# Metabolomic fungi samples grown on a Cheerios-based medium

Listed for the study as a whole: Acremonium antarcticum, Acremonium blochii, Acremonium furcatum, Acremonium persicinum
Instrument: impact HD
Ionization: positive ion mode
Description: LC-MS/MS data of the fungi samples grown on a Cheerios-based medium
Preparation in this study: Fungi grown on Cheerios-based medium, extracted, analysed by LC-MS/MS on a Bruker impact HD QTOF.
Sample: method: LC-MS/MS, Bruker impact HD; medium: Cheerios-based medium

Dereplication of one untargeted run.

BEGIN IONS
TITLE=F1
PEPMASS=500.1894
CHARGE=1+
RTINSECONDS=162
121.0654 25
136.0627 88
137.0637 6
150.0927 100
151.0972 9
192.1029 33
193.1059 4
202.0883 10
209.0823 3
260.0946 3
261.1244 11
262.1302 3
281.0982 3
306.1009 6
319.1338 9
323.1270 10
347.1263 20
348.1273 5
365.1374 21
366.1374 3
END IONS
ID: C22H26N7O7+; most likely C22H25N7O7 as [M+H]+. No structure assigned.
Assigned peaks: 121.0654 C8H9O+; 150.0927 C9H12NO+; 192.1029 C11H14NO2+; 202.0883 C12H12NO2+; 261.1244 C14H17N2O3+
Possible structures for C22H25N7O7 [M+H]+ (probability): COc1ccc(CC(NC(C)=O)C(=O)NC2C(C(=O)O)OC(n3cnc4c(N)ncnc43)C2O)cc1 (in silico) 0.18; other 0.82

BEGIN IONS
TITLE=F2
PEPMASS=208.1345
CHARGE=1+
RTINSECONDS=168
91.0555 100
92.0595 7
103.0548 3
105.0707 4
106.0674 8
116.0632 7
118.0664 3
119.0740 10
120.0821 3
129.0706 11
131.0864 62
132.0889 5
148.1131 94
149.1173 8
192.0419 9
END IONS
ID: Composition C12H18NO2+; not identified further.
Assigned peaks: 91.0555 C7H7+ (C5H11NO2 lost); 105.0707 C8H9+ (C4H9NO2 lost); 119.0740 C8H9N+•; 129.0706 C10H9+ (C2H9NO2 lost); 131.0864 C10H11+ (C2H7NO2 lost); 148.1131 C10H14N+ (C2H4O2 lost)

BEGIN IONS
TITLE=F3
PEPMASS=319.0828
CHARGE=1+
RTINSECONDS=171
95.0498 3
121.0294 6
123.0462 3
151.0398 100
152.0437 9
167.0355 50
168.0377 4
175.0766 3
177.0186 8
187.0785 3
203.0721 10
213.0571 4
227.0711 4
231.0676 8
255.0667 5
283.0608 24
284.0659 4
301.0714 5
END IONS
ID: C16H15O7+; most likely C16H14O7 as [M+H]+. No structure assigned.
Assigned peaks: 121.0294 C7H5O2+ (C9H10O5 lost); 151.0398 C8H7O3+ (C8H8O4 lost); 167.0355 C8H7O4+ (C8H8O3 lost); 177.0186 C9H5O4+ (C7H10O3 lost); 203.0721 C12H11O3+ (C4H4O4 lost); 213.0571 C13H9O3+ (C3H6O4 lost); 227.0711 C14H11O3+ (C2H4O4 lost); 231.0676 C13H11O4+ (C3H4O3 lost); 255.0667 C15H11O4+ (CH2O2 + H2O lost); 283.0608 C16H11O5+ (2 H2O lost); 301.0714 C16H13O6+ (H2O lost)
Possible structures for C16H14O7 [M+H]+ (probability): Octoketide 4b, Cc1cc(O)cc2c1C(=O)CC(O)(Cc1cc(=O)cc(O)o1)O2 0.29; Cc1cc(O)cc(O)c1C(=O)Cc1cc(O)cc(O)c1C(=O)O (in silico) 0.07; other 0.64

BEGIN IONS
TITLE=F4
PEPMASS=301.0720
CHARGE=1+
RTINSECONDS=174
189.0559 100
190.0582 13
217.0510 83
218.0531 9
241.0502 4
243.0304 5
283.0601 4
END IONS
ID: Composition C16H13O6+; not identified further.
Assigned peaks: 189.0559 C11H9O3+ (C5H4O3 lost); 217.0510 C12H9O4+ (C4H4O2 lost); 243.0304 C13H7O5+ (C3H6O lost)

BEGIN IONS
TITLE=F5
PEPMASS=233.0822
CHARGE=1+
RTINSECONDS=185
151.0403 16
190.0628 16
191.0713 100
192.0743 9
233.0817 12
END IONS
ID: C13H13O4+; most likely C13H12O4 as [M+H]+. No structure assigned.
Assigned peaks: 151.0403 C8H7O3+ (C5H6O lost); 190.0628 C11H10O3+•; 191.0713 C11H11O3+ (C2H2O lost); 233.0817 C13H13O4+ (precursor)
Possible structures for C13H12O4 [M+H]+ (probability): Aloesone, CC(=O)Cc1cc(=O)c2c(C)cc(O)cc2o1 0.22; 2-acetonyl-5-hydroxy-7-methyl chromone, CC(=O)Cc1cc(=O)c2c(O)cc(C)cc2o1 0.06; other 0.72

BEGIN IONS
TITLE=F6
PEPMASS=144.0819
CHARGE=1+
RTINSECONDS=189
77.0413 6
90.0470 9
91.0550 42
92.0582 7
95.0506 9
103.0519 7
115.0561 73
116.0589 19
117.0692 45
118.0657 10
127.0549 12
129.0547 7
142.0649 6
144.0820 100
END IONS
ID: Composition C10H10N+; not identified further. Likely class: Indoles and derivatives.
Assigned peaks: 90.0470 C7H6+•; 91.0550 C7H7+ (C3H3N lost); 115.0561 C9H7+ (CH3N lost); 118.0657 C8H8N+ (C2H2 lost); 127.0549 C10H7+ (NH3 lost); 144.0820 C10H10N+ (precursor)

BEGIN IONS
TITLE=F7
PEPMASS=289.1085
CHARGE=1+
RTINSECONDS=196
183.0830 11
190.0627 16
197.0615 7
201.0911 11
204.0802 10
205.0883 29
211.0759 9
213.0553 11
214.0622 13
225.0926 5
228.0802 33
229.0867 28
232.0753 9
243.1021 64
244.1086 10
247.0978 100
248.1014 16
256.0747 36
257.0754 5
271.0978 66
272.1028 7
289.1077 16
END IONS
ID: C16H17O5+; most likely C16H16O5 as [M+H]+. No structure assigned.
Assigned peaks: 183.0830 C13H11O+ (C3H6O4 lost); 190.0627 C11H10O3+•; 197.0615 C13H9O2+ (C3H8O3 lost); 201.0911 C13H13O2+ (C3H4O3 lost); 205.0883 C12H13O3+ (C4H4O2 lost); 211.0759 C14H11O2+ (C2H6O3 lost); 213.0553 C13H9O3+ (C3H8O2 lost); 225.0926 C15H13O2+ (CH2O2 + H2O lost); 228.0802 C14H12O3+•; 229.0867 C14H13O3+ (C2H4O2 lost); 243.1021 C15H15O3+ (CH2O2 lost); 247.0978 C14H15O4+ (C2H2O lost); 256.0747 C15H12O4+•; 271.0978 C16H15O4+ (H2O lost); 289.1077 C16H17O5+ (precursor)

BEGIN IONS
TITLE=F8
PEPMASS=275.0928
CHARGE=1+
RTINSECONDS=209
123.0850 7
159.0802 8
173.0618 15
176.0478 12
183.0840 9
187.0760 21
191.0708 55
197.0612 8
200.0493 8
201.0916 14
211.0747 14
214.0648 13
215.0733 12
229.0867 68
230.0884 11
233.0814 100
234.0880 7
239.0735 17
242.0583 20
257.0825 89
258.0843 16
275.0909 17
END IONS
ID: C15H15O5+; most likely C15H14O5 as [M+H]+. No structure assigned.
Assigned peaks: 173.0618 C11H9O2+ (C4H6O3 lost); 176.0478 C10H8O3+•; 187.0760 C12H11O2+ (C3H4O3 lost); 191.0708 C11H11O3+ (C4H4O2 lost); 197.0612 C13H9O2+ (C2H6O3 lost); 201.0916 C13H13O2+ (C2H2O3 lost); 214.0648 C13H10O3+•; 215.0733 C13H11O3+ (C2H4O2 lost); 229.0867 C14H13O3+ (CH2O2 lost); 233.0814 C13H13O4+ (C2H2O lost); 239.0735 C15H11O3+ (2 H2O lost); 242.0583 C14H10O4+•; 257.0825 C15H13O4+ (H2O lost); 275.0909 C15H15O5+ (precursor)
Possible structures for C15H14O5 [M+H]+ (probability): atrochrysone, CC1(O)CC(=O)c2c(cc3cc(O)cc(O)c3c2O)C1 0.08; 3,6,9-trihydroxy-3,7-dimethyl-2H-benzo[f]chromen-1-one, Cc1cc(O)cc2c3c(cc(O)c12)OC(C)(O)CC3=O 0.07; other 0.85

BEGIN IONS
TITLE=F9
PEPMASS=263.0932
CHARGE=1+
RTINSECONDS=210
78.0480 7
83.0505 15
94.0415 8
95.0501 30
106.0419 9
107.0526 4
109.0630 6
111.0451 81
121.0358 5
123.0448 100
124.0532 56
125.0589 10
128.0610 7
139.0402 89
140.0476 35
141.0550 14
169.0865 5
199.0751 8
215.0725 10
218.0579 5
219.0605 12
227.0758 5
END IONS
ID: C14H15O5+; most likely C14H14O5 as [M+H]+. No structure assigned. Likely class: Benzene and substituted derivatives.
Assigned peaks: 83.0505 C5H7O+ (C9H8O4 lost); 95.0501 C6H7O+ (C8H8O4 lost); 111.0451 C6H7O2+ (C8H8O3 lost); 124.0532 C7H8O2+•; 139.0402 C7H7O3+ (C7H8O2 lost); 140.0476 C7H8O3+•; 141.0550 C7H9O3+ (C7H6O2 lost); 215.0725 C13H11O3+ (CH4O2 lost)

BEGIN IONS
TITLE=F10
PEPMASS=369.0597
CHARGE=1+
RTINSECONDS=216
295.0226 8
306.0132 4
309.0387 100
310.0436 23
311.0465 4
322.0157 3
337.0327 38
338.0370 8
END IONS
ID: C17H14NaO8+; most likely C17H14O8 as [M+Na]+. No structure assigned.
Assigned peaks: 295.0226 C14H8NaO6+ (C3H6O2 lost); 309.0387 C15H10NaO6+ (C2H4O2 lost); 337.0327 C16H10NaO7+ (CH4O lost)
Possible structures for C17H14O8 [M+Na]+ (probability): COC(=O)c1cc(O)c2c(c1OC(C)=O)C(=O)C1=C(CC(C)O1)C2=O 0.09; COC(=O)C1(c2c(OC)oc3cccc(O)c3c2=O)OC=C(C)C1=O 0.07; Brocaenol B, COC(=O)C12Oc3cccc(O)c3C(=O)C1=C(OC)OC=C(C)C2=O 0.05; other 0.79

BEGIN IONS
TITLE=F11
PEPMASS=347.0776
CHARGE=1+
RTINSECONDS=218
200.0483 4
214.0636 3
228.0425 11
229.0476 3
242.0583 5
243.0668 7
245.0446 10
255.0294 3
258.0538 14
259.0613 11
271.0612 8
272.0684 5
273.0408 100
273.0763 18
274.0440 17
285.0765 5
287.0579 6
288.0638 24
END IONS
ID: C17H15O8+; most likely C17H14O8 as [M+H]+. No structure assigned.
Assigned peaks: 228.0425 C13H8O4+•; 243.0668 C14H11O4+ (C3H4O4 lost); 245.0446 C13H9O5+ (C4H6O3 lost); 258.0538 C14H10O5+•; 259.0613 C14H11O5+ (C3H4O3 lost); 271.0612 C15H11O5+ (C2H4O3 lost); 273.0408 C14H9O6+ (C3H6O2 lost); 273.0763 C15H13O5+ (C2H2O3 lost); 285.0765 C16H13O5+ (CH2O3 lost); 287.0579 C15H11O6+ (C2H4O2 lost); 288.0638 C15H12O6+•
Possible structures for C17H14O8 [M+H]+ (probability): COC(=O)C1=CC(=O)C=C(OC)C12OC(=O)c1c(O)cc(C)cc1O2 0.14; other 0.86

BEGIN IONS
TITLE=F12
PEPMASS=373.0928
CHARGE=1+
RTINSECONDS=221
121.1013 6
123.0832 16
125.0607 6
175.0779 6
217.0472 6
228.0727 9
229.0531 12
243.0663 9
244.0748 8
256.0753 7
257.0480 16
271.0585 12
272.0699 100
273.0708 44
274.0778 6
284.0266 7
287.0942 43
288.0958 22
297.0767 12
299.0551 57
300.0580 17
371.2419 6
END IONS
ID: C19H17O8+; most likely C19H16O8 as [M+H]+. No structure assigned.
Assigned peaks: 125.0607 C7H9O2+; 175.0779 C11H11O2+ (C8H6O6 lost); 229.0531 C13H9O4+ (C6H8O4 lost); 243.0663 C14H11O4+ (C5H6O4 lost); 257.0480 C14H9O5+ (C5H8O3 lost); 272.0699 C15H12O5+•; 287.0942 C16H15O5+ (C3H2O3 lost); 297.0767 C17H13O5+ (C2H4O3 lost); 299.0551 C16H11O6+ (C3H6O2 lost)
Possible structures for C19H18O9 [M+H-H2O]+ (probability): COC(=O)c1cc(O)cc(OC)c1Oc1cc(C)cc(OC(C)=O)c1C(=O)O 0.18; other 0.82

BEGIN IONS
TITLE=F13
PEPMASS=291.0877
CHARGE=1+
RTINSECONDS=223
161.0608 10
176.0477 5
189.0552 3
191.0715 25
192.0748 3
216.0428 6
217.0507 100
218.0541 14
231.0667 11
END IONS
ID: C15H15O6+; most likely C15H14O6 as [M+H]+. No structure assigned.
Assigned peaks: 161.0608 C10H9O2+ (C5H6O4 lost); 191.0715 C11H11O3+ (C4H4O3 lost); 217.0507 C12H9O4+ (C3H6O2 lost); 231.0667 C13H11O4+ (C2H4O2 lost)
Possible structures for C15H14O6 [M+H]+ (probability): COC(=O)CC(=O)c1c(C)cc2cc(O)cc(O)c2c1O 0.12; other 0.88

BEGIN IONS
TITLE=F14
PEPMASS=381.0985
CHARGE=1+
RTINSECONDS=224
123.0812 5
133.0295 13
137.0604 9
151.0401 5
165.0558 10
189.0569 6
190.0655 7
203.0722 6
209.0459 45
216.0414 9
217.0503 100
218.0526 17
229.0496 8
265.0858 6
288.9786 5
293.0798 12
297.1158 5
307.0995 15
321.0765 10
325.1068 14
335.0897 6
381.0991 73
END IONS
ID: C21H17O7+; most likely C21H16O7 as [M+H]+. No structure assigned.
Assigned peaks: 133.0295 C8H5O2+; 137.0604 C8H9O2+; 151.0401 C8H7O3+; 165.0558 C9H9O3+; 189.0569 C11H9O3+ (C10H8O4 lost); 203.0722 C12H11O3+ (C9H6O4 lost); 209.0459 C10H9O5+ (C11H8O2 lost); 217.0503 C12H9O4+ (C9H8O3 lost); 229.0496 C13H9O4+ (C8H8O3 lost); 297.1158 C18H17O4+ (C3O3 lost); 307.0995 C19H15O4+ (C2H2O3 lost); 321.0765 C19H13O5+ (C2H4O2 lost); 381.0991 C21H17O7+ (precursor)

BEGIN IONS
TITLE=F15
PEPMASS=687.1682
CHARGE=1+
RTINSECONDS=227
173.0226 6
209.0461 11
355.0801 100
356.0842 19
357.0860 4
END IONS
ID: Composition C34H32NaO14+; not identified further. Likely class: Benzene and substituted derivatives.
Assigned peaks: 173.0226 C8H6NaO3+; 209.0461 C10H9O5+

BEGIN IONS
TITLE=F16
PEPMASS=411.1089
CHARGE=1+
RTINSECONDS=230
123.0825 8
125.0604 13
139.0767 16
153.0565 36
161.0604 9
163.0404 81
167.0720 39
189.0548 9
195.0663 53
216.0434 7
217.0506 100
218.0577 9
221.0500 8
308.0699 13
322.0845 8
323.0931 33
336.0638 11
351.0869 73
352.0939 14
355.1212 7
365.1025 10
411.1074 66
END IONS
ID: Composition C22H19O8+; not identified further.
Assigned peaks: 123.0825 C8H11O+; 125.0604 C7H9O2+; 139.0767 C8H11O2+; 153.0565 C8H9O3+; 161.0604 C10H9O2+; 163.0404 C9H7O3+; 167.0720 C9H11O3+; 189.0548 C11H9O3+; 195.0663 C10H11O4+; 217.0506 C12H9O4+ (C10H10O4 lost); 308.0699 C18H12O5+•; 323.0931 C19H15O5+ (C3H4O3 lost); 336.0638 C19H12O6+•; 351.0869 C20H15O6+ (C2H4O2 lost); 355.1212 C20H19O6+ (C2O2 lost); 365.1025 C21H17O6+ (CH2O2 lost); 411.1074 C22H19O8+ (precursor)

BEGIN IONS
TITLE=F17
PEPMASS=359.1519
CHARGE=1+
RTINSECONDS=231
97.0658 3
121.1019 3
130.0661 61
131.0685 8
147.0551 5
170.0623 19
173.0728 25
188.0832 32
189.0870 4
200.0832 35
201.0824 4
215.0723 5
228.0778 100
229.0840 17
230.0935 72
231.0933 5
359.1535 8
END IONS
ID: C21H19N4O2+; most likely C21H18N4O2 as [M+H]+. No structure assigned.
Assigned peaks: 130.0661 C9H8N+; 170.0623 C11H8NO+ (C10H11N3O lost); 173.0728 C10H9N2O+ (C11H10N2O lost); 188.0832 C10H10N3O+ (C11H9NO lost); 200.0832 C11H10N3O+ (C10H9NO lost); 228.0778 C12H10N3O2+ (C9H9N lost); 230.0935 C12H12N3O2+ (C9H7N lost); 231.0933 C16H11N2+ (C5H8N2O2 lost); 359.1535 C21H19N4O2+ (precursor)
Possible structures for C21H18N4O2 [M+H]+ (probability): Fumiquinazoline F, CC1N=C(O)C(Cc2c[nH]c3ccccc23)n2c1nc1ccccc1c2=O 0.30; CC1C(=O)NC(Cc2c[nH]c3ccccc23)c2nc3ccccc3c(=O)n21 0.05; CC1NC(=O)C(Cn2ccc3ccccc32)n2c1nc1ccccc1c2=O 0.04; CN1Cc2nc3ccccc3c(=O)n2C(Cc2c[nH]c3ccccc23)C1=O (in silico) 0.03; other 0.58

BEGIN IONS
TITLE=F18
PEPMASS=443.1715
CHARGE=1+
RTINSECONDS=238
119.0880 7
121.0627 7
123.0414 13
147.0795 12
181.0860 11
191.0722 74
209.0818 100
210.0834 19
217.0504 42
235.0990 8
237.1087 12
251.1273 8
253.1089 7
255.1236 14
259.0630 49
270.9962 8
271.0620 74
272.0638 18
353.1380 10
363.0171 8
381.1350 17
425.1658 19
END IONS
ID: Composition C24H27O8+; not identified further.
Assigned peaks: 181.0860 C10H13O3+; 191.0722 C11H11O3+; 209.0818 C11H13O4+; 217.0504 C12H9O4+; 235.0990 C13H15O4+; 253.1089 C13H17O5+ (C11H10O3 lost); 255.1236 C13H19O5+ (C11H8O3 lost); 259.0630 C14H11O5+ (C10H16O3 lost); 271.0620 C15H11O5+ (C9H16O3 lost); 381.1350 C22H21O6+ (C2H6O2 lost); 425.1658 C24H25O7+ (H2O lost)

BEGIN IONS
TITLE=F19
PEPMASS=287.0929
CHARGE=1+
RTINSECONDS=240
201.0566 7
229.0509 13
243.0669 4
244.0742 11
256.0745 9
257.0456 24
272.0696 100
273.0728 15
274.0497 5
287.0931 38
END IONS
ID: Composition C16H15O5+; not identified further.
Assigned peaks: 201.0566 C12H9O3+ (C4H6O2 lost); 229.0509 C13H9O4+ (C3H6O lost); 243.0669 C14H11O4+ (C2H4O lost); 244.0742 C14H12O4+•; 257.0456 C14H9O5+ (C2H6 lost); 272.0696 C15H12O5+•; 287.0931 C16H15O5+ (precursor)

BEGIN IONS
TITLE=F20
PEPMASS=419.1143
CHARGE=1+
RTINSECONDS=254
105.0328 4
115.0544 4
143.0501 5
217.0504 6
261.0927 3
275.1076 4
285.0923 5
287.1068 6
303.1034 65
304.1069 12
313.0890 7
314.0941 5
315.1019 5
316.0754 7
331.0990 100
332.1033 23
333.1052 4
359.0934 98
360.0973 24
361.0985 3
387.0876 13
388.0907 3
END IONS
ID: C24H19O7+; most likely C24H18O7 as [M+H]+. No structure assigned.
Assigned peaks: 115.0544 C9H7+; 143.0501 C10H7O+; 217.0504 C12H9O4+; 285.0923 C20H13O2+ (C4H6O5 lost); 287.1068 C20H15O2+ (C4H4O5 lost); 303.1034 C20H15O3+ (C4H4O4 lost); 313.0890 C21H13O3+ (C3H6O4 lost); 315.1019 C21H15O3+ (C3H4O4 lost); 331.0990 C21H15O4+ (C3H4O3 lost); 359.0934 C22H15O5+ (C2H4O2 lost); 387.0876 C23H15O6+ (CH4O lost)

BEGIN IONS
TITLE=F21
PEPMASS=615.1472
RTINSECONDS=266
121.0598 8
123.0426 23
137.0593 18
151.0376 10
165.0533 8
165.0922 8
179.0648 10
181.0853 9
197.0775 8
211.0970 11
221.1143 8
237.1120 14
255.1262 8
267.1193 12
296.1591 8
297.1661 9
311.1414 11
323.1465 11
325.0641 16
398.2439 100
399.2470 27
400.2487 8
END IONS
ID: Unknown.

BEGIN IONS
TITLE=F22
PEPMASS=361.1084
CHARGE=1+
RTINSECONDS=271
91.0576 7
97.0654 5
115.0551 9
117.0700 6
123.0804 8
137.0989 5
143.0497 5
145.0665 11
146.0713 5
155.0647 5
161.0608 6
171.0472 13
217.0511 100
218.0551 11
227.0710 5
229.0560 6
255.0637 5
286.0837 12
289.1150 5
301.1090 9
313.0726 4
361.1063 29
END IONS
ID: C22H17O5+; most likely C22H16O5 as [M+H]+. No structure assigned.
Assigned peaks: 97.0654 C6H9O+; 115.0551 C9H7+; 117.0700 C9H9+; 143.0497 C10H7O+; 145.0665 C10H9O+; 161.0608 C10H9O2+; 217.0511 C12H9O4+ (C10H8O lost); 227.0710 C14H11O3+ (C8H6O2 lost); 286.0837 C16H14O5+•; 361.1063 C22H17O5+ (precursor)

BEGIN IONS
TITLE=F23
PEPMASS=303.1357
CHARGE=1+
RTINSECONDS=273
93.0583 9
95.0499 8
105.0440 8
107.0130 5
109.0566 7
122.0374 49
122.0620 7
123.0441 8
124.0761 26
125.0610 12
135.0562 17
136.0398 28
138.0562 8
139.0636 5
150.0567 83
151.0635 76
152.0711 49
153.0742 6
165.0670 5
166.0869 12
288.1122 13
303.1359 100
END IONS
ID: Composition C16H19N2O4+; not identified further.
Assigned peaks: 93.0583 C6H7N+•; 95.0499 C6H7O+; 122.0374 C7H6O2+•; 122.0620 C7H8NO+ (C9H11NO3 lost); 124.0761 C7H10NO+ (C9H9NO3 lost); 125.0610 C7H9O2+ (C9H10N2O2 lost); 135.0562 C7H7N2O+ (C9H12O3 lost); 136.0398 C7H6NO2+ (C9H13NO2 lost); 138.0562 C7H8NO2+ (C9H11NO2 lost); 150.0567 C8H8NO2+ (C8H11NO2 lost); 151.0635 C8H9NO2+•; 152.0711 C8H10NO2+ (C8H9NO2 lost); 165.0670 C8H9N2O2+ (C8H10O2 lost); 166.0869 C9H12NO2+ (C7H7NO2 lost); 288.1122 C15H16N2O4+•; 303.1359 C16H19N2O4+ (precursor)

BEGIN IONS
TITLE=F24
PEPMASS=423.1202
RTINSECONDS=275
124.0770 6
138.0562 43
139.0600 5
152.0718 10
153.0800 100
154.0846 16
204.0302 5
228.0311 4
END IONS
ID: Unassigned.

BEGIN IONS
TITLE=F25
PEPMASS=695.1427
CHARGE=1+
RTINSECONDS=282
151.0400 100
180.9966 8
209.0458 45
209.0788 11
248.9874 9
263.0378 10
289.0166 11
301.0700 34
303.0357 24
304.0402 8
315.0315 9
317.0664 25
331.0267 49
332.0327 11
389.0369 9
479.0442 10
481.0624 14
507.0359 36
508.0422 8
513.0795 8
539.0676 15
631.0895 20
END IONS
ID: C34H31O14S+; most likely C34H30O14S as [M+H]+. No structure assigned. Likely class: Benzene and substituted derivatives.
Assigned peaks: 151.0400 C8H7O3+; 180.9966 C8H5O3S+; 209.0458 C10H9O5+; 301.0700 C20H13OS+; 479.0442 C24H15O9S+; 513.0795 C32H17O5S+ (C2H14O9 lost); 539.0676 C26H19O11S+ (C8H12O3 lost)
Possible structures for C34H30O14S [M+H]+ (probability): Polluxochrin, COC(=O)c1c(Sc2c(O)cc(OC)c(C(=O)c3c(O)cc(C)cc3O)c2C(=O)OC)c(O)cc(OC)c1C(=O)c1c(O)cc(C)cc1O 0.30; COC(=O)c1c(Sc2c(O)cc(OC)c(C(=O)c3c(O)cc(C)cc3O)c2C(=O)OC)c(OC)cc(O)c1C(=O)c1c(O)cc(C)cc1O (in silico) 0.03; other 0.67
